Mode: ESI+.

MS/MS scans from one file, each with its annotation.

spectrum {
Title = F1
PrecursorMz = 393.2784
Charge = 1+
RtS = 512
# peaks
175.1478,593 = C13H19+
173.1321,471 = C13H17+
169.1014,488 = C13H13+
159.1165,855 = C12H15+
157.1011,891 = C12H13+
145.1011,999 = C11H13+
133.1012,801 = C10H13+
119.0856,990 = C9H11+
109.1013,572 = C8H13+
107.0858,802 = C8H11+
105.0701,568 = C8H9+
95.0859,605 = C7H11+
95.0494,638 = C6H7O+
93.0703,959 = C7H9+
}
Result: C27H37O2+; most likely C27H36O2 as [M+H]+. No structure assigned. Class: Prenol lipids.
Structure candidates for C27H36O2 [M+H]+, most likely first: 3-hydroxy-10'-apo-alpha-carotenal, CC(C=CC=O)=CC=CC=C(C)C=CC=C(C)C=CC1C(C)=CC(O)CC1(C)C 37%; none of these 63%

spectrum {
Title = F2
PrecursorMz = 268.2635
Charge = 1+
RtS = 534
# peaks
268.2632,999 = precursor
251.2365,275
233.2264,364 = C17H29+ (loss of H2O + NH3)
135.1168,173 = C10H15+ (loss of C7H19NO)
121.1013,135 = C9H13+ (loss of C8H21NO)
114.0916,122 = C6H12NO+ (loss of C11H22)
111.1170,136 = C8H15+ (loss of C9H19NO)
97.1017,303 = C7H13+ (loss of C10H21NO)
95.0860,234 = C7H11+ (loss of C10H23NO)
83.0862,361 = C6H11+ (loss of C11H23NO)
81.0704,214 = C6H9+ (loss of C11H25NO)
69.0706,334 = C5H9+ (loss of C12H25NO)
57.0707,236 = C4H9+
55.0550,156 = C4H7+
}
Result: Ion formula C17H34NO+; adduct and structure open.

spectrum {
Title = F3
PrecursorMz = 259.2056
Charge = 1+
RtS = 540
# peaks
259.2054,491 = precursor
241.1952,156 = C18H25+ (loss of H2O)
185.1333,150 = C14H17+ (loss of C4H10O)
175.1483,999 = C13H19+ (loss of C5H8O)
161.1328,173 = C12H17+ (loss of C6H10O)
159.1168,200 = C12H15+ (loss of C6H12O)
145.1015,226 = C11H13+ (loss of C7H14O)
133.1013,196 = C10H13+ (loss of C8H14O)
123.1169,161 = C9H15+ (loss of C9H12O)
119.0858,410 = C9H11+ (loss of C9H16O)
107.0859,171 = C8H11+ (loss of C10H16O)
85.0655,153 = C5H9O+ (loss of C13H18)
71.0498,176 = C4H7O+ (loss of C14H20)
69.0705,174 = C5H9+ (loss of C13H18O)
}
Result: Ion formula C18H27O+; adduct and structure open.

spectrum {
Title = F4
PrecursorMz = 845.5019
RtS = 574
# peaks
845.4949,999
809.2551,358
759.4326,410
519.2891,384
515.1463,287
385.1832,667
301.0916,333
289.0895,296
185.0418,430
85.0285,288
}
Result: No confident match or formula.

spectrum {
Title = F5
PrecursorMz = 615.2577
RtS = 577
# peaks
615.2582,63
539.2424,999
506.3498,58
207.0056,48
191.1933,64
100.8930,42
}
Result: Unknown.

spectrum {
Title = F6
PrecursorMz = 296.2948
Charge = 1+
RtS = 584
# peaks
296.2947,999 = precursor
279.2679,160 = C19H35O+ (loss of NH3)
261.2574,205 = C19H33+ (loss of H2O + NH3)
111.1169,116 = C8H15+ (loss of C11H23NO)
109.1019,114 = C8H13+ (loss of C11H25NO)
97.1018,300 = C7H13+ (loss of C12H25NO)
97.0649,114 = C6H9O+ (loss of C13H29N)
95.0861,159 = C7H11+
83.0862,217 = C6H11+
81.0704,150 = C6H9+
71.0863,102 = C5H11+
69.0705,240 = C5H9+
57.0707,188 = C4H9+
55.0550,142 = C4H7+
}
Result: Ion formula C19H38NO+; adduct and structure open.

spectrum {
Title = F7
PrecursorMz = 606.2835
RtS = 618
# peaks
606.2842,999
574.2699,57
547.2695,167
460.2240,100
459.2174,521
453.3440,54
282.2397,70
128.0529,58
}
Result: Not annotated.

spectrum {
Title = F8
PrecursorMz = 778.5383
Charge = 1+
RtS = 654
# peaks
778.5383,15 = precursor
184.0734,999 = C5H15NO4P+
125.0000,105 = C2H6O4P+
86.0970,190 = C5H12N+
60.0816,45 = C3H10N+
}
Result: C44H77NO8P+; most likely C44H76NO8P as [M+H]+. No structure assigned.

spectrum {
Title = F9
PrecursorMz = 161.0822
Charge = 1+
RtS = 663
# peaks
161.0824,999 = precursor
134.0715,140 = C7H8N3+ (loss of HCN)
121.0639,525 = C6H7N3+•
120.0560,546 = C6H6N3+ (loss of C2H3N)
119.0609,56 = C7H7N2+ (loss of CH2N2)
111.0558,43
96.0450,79
95.0611,56 = C5H7N2+ (loss of C3H2N2)
93.0454,350 = C5H5N2+ (loss of C3H4N2)
92.0501,46 = C6H6N+ (loss of C2H3N3)
79.0299,106 = C4H3N2+ (loss of C4H6N2)
69.0454,38 = C3H5N2+ (loss of C5H4N2)
68.0503,165 = C4H6N+ (loss of C4H3N3)
54.0350,42
}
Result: Ion formula C8H9N4+; adduct and structure open.

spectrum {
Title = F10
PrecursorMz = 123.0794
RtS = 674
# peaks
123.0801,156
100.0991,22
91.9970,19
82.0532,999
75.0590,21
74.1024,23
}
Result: No confident match or formula.

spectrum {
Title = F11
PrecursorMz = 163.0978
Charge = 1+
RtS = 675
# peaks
163.0975,562 = precursor
136.0867,305 = C7H10N3+ (loss of HCN)
123.0793,586 = C6H9N3+•
122.0715,618 = C6H8N3+ (loss of C2H3N)
95.0605,59 = C5H7N2+ (loss of C3H4N2)
82.0531,686
81.0453,999 = C4H5N2+ (loss of C4H6N2)
74.1090,56
54.0346,267 = C3H4N+ (loss of C5H7N3)
}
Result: Ion formula C8H11N4+; adduct and structure open.

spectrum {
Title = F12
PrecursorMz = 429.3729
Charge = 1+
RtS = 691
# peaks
429.3728,999 = precursor
219.1388,52 = C14H19O2+
205.1223,99 = C13H17O2+
201.1272,44 = C14H17O+
191.1065,83 = C12H15O2+
177.0906,112 = C11H13O2+
175.1121,80 = C12H15O+
165.0911,957 = C10H13O2+
163.1119,199 = C11H15O+
149.0959,97 = C10H13O+
95.0859,46 = C7H11+
85.1017,65 = C6H13+
71.0860,117 = C5H11+
57.0707,100 = C4H9+
}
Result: Ion formula C29H49O2+; adduct and structure open. Class: Prenol lipids.
